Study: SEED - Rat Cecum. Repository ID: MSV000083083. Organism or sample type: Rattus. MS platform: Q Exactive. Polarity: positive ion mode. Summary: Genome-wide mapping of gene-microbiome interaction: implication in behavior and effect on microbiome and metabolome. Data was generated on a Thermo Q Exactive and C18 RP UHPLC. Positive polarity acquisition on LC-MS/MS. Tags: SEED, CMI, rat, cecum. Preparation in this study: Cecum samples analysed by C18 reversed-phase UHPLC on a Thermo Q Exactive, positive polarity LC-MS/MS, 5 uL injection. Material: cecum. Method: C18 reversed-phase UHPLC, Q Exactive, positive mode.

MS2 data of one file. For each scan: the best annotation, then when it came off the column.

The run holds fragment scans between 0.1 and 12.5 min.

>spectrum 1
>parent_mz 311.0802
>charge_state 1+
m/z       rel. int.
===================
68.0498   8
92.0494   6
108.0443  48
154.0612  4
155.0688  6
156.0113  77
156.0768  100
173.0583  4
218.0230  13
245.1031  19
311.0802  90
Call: Sulfadimethoxine, C12H14N4O4S, [M+H]+, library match (level 2). SMILES COc1cc(NS(=O)(=O)c2ccc(N)cc2)nc(OC)n1 Ambiguous: Sulfadoxine (COc1ncnc(NS(=O)(=O)c2ccc(N)cc2)c1OC) fits too. Retention time: 3.6 min.
Annotated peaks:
  311.0802 = precursor
  245.1031 = C12H13N4O2+ (H2O2S lost)
  218.0230 = C6H8N3O4S+ (C6H7N lost)
  156.0768 = C6H10N3O2+
  156.0113 = C6H6NO2S+
  154.0612 = C6H8N3O2+
  108.0443 = C6H6NO+
  92.0494 = C6H6N+

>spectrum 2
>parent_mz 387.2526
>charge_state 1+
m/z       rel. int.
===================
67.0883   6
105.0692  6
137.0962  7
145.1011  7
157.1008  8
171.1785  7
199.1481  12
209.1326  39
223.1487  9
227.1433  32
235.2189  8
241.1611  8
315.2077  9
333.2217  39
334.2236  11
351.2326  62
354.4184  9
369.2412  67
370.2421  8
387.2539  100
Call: The ion is C24H35O4+. Confidence 1.00. Retention time: 4.0 min.
Annotated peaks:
  387.2539 = precursor
  369.2412 = C24H33O3+ (H2O lost)
  351.2326 = C24H31O2+ (2 H2O lost)
  333.2217 = C24H29O+ (3 H2O lost)
  227.1433 = C16H19O+
  223.1487 = C17H19+
  209.1326 = C16H17+
  199.1481 = C15H19+
  157.1008 = C12H13+
  145.1011 = C11H13+
  137.0962 = C9H13O+
  105.0692 = C8H9+

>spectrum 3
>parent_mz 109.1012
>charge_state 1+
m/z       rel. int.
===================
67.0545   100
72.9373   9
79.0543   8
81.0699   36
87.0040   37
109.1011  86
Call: The ion is C8H13+. Confidence 1.00. Retention time: 3.2 min.
Annotated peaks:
  109.1011 = precursor
  81.0699 = C6H9+ (C2H4 lost)
  79.0543 = C6H7+ (C2H6 lost)
  67.0545 = C5H7+ (C3H6 lost)

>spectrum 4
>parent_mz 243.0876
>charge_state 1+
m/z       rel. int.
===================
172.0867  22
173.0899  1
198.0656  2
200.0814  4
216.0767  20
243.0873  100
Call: C12H10N4O2, seen as [M+H]+; assigned to lumichrome, Cc1cc2nc3[nH]c(=O)[nH]c(=O)c3nc2cc1C. Class: Pteridines and derivatives. Confidence 0.95. Retention time: 3.2 min.
Annotated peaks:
  243.0873 = precursor
  216.0767 = C11H10N3O2+ (HCN lost)
  200.0814 = C11H10N3O+ (HNCO lost)
  198.0656 = C11H8N3O+ (CH3NO lost)
  172.0867 = C10H10N3+ (C2HNO2 lost)
Possible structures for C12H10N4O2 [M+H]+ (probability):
  0.95 lumichrome, Cc1cc2nc3[nH]c(=O)[nH]c(=O)c3nc2cc1C
  0.05 other

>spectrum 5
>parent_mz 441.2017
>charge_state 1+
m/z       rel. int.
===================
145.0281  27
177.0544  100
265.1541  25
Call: C24H28N2O6, seen as [M+H]+; assigned to Diferuloyl putrescine, COc1cc(C=CC(=O)NCCCCNC(=O)C=Cc2ccc(O)c(OC)c2)ccc1O. Class: Cinnamic acids and derivatives. Confidence 0.94. Retention time: 3.7 min.
Annotated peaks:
  265.1541 = C14H21N2O3+
  177.0544 = C10H9O3+ feruloyl acylium
  145.0281 = C9H5O2+
Possible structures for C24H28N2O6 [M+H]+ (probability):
  0.94 Diferuloyl putrescine, COc1cc(C=CC(=O)NCCCCNC(=O)C=Cc2ccc(O)c(OC)c2)ccc1O
  0.06 other

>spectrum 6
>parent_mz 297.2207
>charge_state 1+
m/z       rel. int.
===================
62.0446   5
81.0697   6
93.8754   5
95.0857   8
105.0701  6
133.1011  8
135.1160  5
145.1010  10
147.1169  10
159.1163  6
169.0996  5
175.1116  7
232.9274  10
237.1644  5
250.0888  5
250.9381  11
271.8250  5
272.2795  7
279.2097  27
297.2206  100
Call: The ion is C21H29O+. Class: Steroids and steroid derivatives. Confidence 0.97. Retention time: 4.0 min.
Annotated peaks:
  297.2206 = precursor
  279.2097 = C21H27+ (H2O lost)
  237.1644 = C18H21+ (C3H8O lost)
  175.1116 = C12H15O+
  159.1163 = C12H15+
  147.1169 = C11H15+
  145.1010 = C11H13+
  135.1160 = C10H15+
  133.1011 = C10H13+
  105.0701 = C8H9+
  95.0857 = C7H11+
  81.0697 = C6H9+
Possible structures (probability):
  0.30 16-Dehydropregnenolone, CC(=O)C1=CCC2C3CC=C4CC(O)CCC4(C)C3CCC12C as [M+H-H2O]+
  0.05 C=CC1=CC=C2C3CCC4CCCCC4(C)C3C(=O)CC12C as [M+H]+
  0.04 C=C1CC2(CC)CCC3C4CCC(=O)C=C4CCC3C2C1=C as [M+H]+
  0.61 other

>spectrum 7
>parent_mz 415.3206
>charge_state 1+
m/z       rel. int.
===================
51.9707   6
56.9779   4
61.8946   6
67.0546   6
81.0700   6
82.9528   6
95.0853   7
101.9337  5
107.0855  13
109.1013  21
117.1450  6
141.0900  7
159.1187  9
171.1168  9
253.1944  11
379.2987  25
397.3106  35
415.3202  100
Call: The ion is C27H43O3+. Confidence 1.00. Retention time: 4.0 min.
Annotated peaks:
  415.3202 = precursor
  397.3106 = C27H41O2+ (H2O lost)
  379.2987 = C27H39O+ (2 H2O lost)
  253.1944 = C19H25+
  171.1168 = C13H15+
  141.0900 = C8H13O2+
  109.1013 = C8H13+
  107.0855 = C8H11+
  95.0853 = C7H11+
  81.0700 = C6H9+
  67.0546 = C5H7+

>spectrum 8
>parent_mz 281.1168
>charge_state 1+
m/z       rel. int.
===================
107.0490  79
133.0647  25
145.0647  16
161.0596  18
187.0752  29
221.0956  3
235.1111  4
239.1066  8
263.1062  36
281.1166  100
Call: The ion is C18H17O3+. Confidence 1.00. Retention time: 3.3 min.
Annotated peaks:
  281.1166 = precursor
  263.1062 = C18H15O2+ (H2O lost)
  239.1066 = C16H15O2+ (C2H2O lost)
  235.1111 = C17H15O+ (CH2O2 lost)
  221.0956 = C16H13O+ (C2H4O2 lost)
  187.0752 = C12H11O2+ (C6H6O lost)
  161.0596 = C10H9O2+
  145.0647 = C10H9O+
  133.0647 = C9H9O+
  107.0490 = C7H7O+

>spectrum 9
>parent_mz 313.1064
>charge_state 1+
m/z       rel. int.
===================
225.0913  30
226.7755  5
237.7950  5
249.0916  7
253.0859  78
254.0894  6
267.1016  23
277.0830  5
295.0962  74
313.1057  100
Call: Likely formula C18H16O5 ([M+H]+, ion C18H17O5+). Confidence 0.88. Retention time: 3.4 min.
Annotated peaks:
  313.1057 = precursor
  295.0962 = C18H15O4+ (H2O lost)
  267.1016 = C17H15O3+ (CH2O2 lost)
  253.0859 = C16H13O3+ (C2H4O2 lost)
  249.0916 = C17H13O2+ (CH2O2 + H2O lost)
  225.0913 = C15H13O2+ (C3H4O3 lost)

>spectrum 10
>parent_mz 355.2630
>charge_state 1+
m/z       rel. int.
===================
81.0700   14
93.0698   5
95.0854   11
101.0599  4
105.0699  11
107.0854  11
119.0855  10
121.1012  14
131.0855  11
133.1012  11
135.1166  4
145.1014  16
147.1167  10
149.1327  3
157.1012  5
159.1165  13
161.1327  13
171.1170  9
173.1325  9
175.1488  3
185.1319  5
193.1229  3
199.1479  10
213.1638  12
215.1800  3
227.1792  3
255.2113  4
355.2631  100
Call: The ion is C24H35O2+. Confidence 1.00. Retention time: 4.0 min.
Annotated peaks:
  355.2631 = precursor
  255.2113 = C19H27+
  227.1792 = C17H23+
  215.1800 = C16H23+
  213.1638 = C16H21+
  199.1479 = C15H19+
  193.1229 = C12H17O2+
  185.1319 = C14H17+
  175.1488 = C13H19+
  173.1325 = C13H17+
  171.1170 = C13H15+
  161.1327 = C12H17+
  159.1165 = C12H15+
  157.1012 = C12H13+
  149.1327 = C11H17+
  147.1167 = C11H15+
  145.1014 = C11H13+
  135.1166 = C10H15+
  133.1012 = C10H13+
  131.0855 = C10H11+
  121.1012 = C9H13+
  119.0855 = C9H11+
  107.0854 = C8H11+
  105.0699 = C8H9+
  101.0599 = C5H9O2+
  95.0854 = C7H11+
  93.0698 = C7H9+
  81.0700 = C6H9+

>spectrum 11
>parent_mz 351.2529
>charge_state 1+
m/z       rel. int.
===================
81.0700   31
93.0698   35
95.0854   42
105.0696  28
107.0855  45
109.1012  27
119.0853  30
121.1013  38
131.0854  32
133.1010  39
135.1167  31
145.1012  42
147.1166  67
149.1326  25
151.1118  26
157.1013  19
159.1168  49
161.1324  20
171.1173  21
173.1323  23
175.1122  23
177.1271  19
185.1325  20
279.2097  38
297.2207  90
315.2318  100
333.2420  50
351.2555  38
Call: Likely formula C21H34O4 ([M+H]+, ion C21H35O4+). Confidence 0.95. Retention time: 4.0 min.
Annotated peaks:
  351.2555 = precursor
  333.2420 = C21H33O3+ (H2O lost)
  315.2318 = C21H31O2+ (2 H2O lost)
  297.2207 = C21H29O+ (3 H2O lost)
  279.2097 = C21H27+ (H8O4 lost)
  185.1325 = C14H17+
  177.1271 = C12H17O+
  175.1122 = C12H15O+
  173.1323 = C13H17+
  171.1173 = C13H15+
  161.1324 = C12H17+
  159.1168 = C12H15+
  157.1013 = C12H13+
  151.1118 = C10H15O+
  149.1326 = C11H17+
  147.1166 = C11H15+
  145.1012 = C11H13+
  135.1167 = C10H15+
  133.1010 = C10H13+
  131.0854 = C10H11+
  121.1013 = C9H13+
  119.0853 = C9H11+
  109.1012 = C8H13+
  107.0855 = C8H11+
  105.0696 = C8H9+
  95.0854 = C7H11+
  93.0698 = C7H9+
  81.0700 = C6H9+
Possible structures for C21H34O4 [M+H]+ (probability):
  0.30 3alpha,20alpha,21-Trihydroxy-5beta-pregnane-11-one, CC12CC(=O)C3C(CCC4CC(O)CCC43C)C1CCC2C(O)CO
  0.07 Pregnanetriolone, CC(O)C1(O)CCC2C3CCC4CC(O)CCC4(C)C3C(=O)CC21C
  0.63 other

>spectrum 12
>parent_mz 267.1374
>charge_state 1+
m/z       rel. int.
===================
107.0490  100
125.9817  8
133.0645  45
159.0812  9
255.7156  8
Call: The ion is C18H19O2+. Confidence 1.00. Retention time: 3.7 min.
Annotated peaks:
  159.0812 = C11H11O+
  133.0645 = C9H9O+
  107.0490 = C7H7O+
Possible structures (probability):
  0.06 Enterodiol, OCC(Cc1cccc(O)c1)C(CO)Cc1cccc(O)c1 as [M+H-2H2O]+
  0.04 4-[4-(4-hydroxyphenyl)cyclohex-3-en-1-yl]phenol, Oc1ccc(C2=CCC(c3ccc(O)cc3)CC2)cc1 as [M+H]+
  0.90 other

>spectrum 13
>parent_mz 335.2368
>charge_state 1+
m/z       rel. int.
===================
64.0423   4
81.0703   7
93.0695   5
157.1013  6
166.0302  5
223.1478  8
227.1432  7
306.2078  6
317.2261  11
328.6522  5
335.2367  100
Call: Best ion formula, uncertain: C24H31O+. Confidence 0.66. Retention time: 3.9 min.
Annotated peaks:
  335.2367 = precursor
  317.2261 = C24H29+ (H2O lost)
  227.1432 = C16H19O+
  223.1478 = C17H19+
  157.1013 = C12H13+
  93.0695 = C7H9+
  81.0703 = C6H9+

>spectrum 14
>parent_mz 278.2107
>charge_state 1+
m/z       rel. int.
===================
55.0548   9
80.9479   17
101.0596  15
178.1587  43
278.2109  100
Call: The ion is C17H28NO2+. Confidence 1.00. Retention time: 3.5 min.
Annotated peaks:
  278.2109 = precursor
  178.1587 = C12H20N+
  101.0596 = C5H9O2+
  55.0548 = C4H7+

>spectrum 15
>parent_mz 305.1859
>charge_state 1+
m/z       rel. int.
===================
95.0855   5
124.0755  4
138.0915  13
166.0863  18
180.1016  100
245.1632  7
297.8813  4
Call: The ion is C17H25N2O3+. Confidence 0.98. Retention time: 3.4 min.
Annotated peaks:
  180.1016 = C10H14NO2+
  166.0863 = C9H12NO2+
  138.0915 = C8H12NO+
  124.0755 = C7H10NO+
  95.0855 = C7H11+

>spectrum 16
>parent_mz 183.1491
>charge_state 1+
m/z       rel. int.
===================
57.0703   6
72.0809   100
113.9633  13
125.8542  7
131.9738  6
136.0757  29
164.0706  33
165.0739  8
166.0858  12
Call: The ion is C10H19N2O+. Confidence 0.98. Retention time: 3.3 min.
Annotated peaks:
  72.0809 = C4H10N+
  57.0703 = C4H9+

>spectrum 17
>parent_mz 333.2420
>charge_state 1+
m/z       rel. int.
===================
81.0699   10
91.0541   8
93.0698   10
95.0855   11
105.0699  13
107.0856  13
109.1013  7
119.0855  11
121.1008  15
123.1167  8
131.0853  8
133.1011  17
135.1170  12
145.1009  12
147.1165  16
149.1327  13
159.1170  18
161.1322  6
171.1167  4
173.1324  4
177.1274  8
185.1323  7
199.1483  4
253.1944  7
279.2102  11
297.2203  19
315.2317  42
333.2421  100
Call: The ion is C21H33O3+. Confidence 1.00. Retention time: 4.0 min.
Annotated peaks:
  333.2421 = precursor
  315.2317 = C21H31O2+ (H2O lost)
  297.2203 = C21H29O+ (2 H2O lost)
  279.2102 = C21H27+ (3 H2O lost)
  253.1944 = C19H25+ (C2H8O3 lost)
  199.1483 = C15H19+
  185.1323 = C14H17+
  177.1274 = C12H17O+
  173.1324 = C13H17+
  171.1167 = C13H15+
  161.1322 = C12H17+
  159.1170 = C12H15+
  149.1327 = C11H17+
  147.1165 = C11H15+
  145.1009 = C11H13+
  135.1170 = C10H15+
  133.1011 = C10H13+
  131.0853 = C10H11+
  123.1167 = C9H15+
  121.1008 = C9H13+
  119.0855 = C9H11+
  109.1013 = C8H13+
  107.0856 = C8H11+
  105.0699 = C8H9+
  95.0855 = C7H11+
  93.0698 = C7H9+
  91.0541 = C7H7+
  81.0699 = C6H9+

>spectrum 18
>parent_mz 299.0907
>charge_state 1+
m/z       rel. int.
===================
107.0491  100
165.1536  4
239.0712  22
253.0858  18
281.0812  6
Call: The ion is C17H15O5+. Confidence 1.00. Retention time: 3.5 min.
Annotated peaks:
  281.0812 = C17H13O4+ (H2O lost)
  253.0858 = C16H13O3+ (CH2O2 lost)
  107.0491 = C7H7O+

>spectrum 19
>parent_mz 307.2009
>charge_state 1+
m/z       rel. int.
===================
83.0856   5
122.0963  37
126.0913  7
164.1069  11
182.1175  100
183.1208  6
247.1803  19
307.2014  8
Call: Best ion formula, uncertain: C17H27N2O3+. Confidence 0.51. Retention time: 4.1 min.
Annotated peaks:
  307.2014 = precursor
  247.1803 = C15H23N2O+ (C2H4O2 lost)
  182.1175 = C10H16NO2+
  164.1069 = C10H14NO+
  126.0913 = C7H12NO+
  122.0963 = C8H12N+
  83.0856 = C6H11+

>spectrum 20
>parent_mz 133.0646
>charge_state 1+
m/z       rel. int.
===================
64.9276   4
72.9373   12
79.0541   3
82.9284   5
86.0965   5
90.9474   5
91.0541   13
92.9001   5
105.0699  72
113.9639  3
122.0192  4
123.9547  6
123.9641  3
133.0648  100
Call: The ion is C9H9O+. Confidence 1.00. Retention time: 3.6 min.
Annotated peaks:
  133.0648 = precursor
  105.0699 = C8H9+ (CO lost)
  91.0541 = C7H7+ (C2H2O lost)
  79.0541 = C6H7+ (C3H2O lost)
Possible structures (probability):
  0.06 indan-2-one, O=C1Cc2ccccc2C1 as [M+H]+
  0.05 Phenylacetylcarbinol, CC(=O)C(O)c1ccccc1 as [M+H-H2O]+
  0.89 other

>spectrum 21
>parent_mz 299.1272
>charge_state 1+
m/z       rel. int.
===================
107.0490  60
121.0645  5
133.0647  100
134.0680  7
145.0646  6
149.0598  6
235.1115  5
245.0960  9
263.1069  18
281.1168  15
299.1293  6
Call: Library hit: Enterolactone; C18H18O4; [M+H]+; c1(CC2COC(=O)C2Cc2cccc(O)c2)cccc(O)c1. Retention time: 3.6 min.
Annotated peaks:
  299.1293 = precursor
  281.1168 = C18H17O3+ (H2O lost)
  263.1069 = C18H15O2+ (2 H2O lost)
  245.0960 = C18H13O+ (3 H2O lost)
  235.1115 = C17H15O+ (CH2O2 + H2O lost)
  149.0598 = C9H9O2+
  145.0646 = C10H9O+
  133.0647 = C9H9O+
  121.0645 = C8H9O+
  107.0490 = C7H7O+
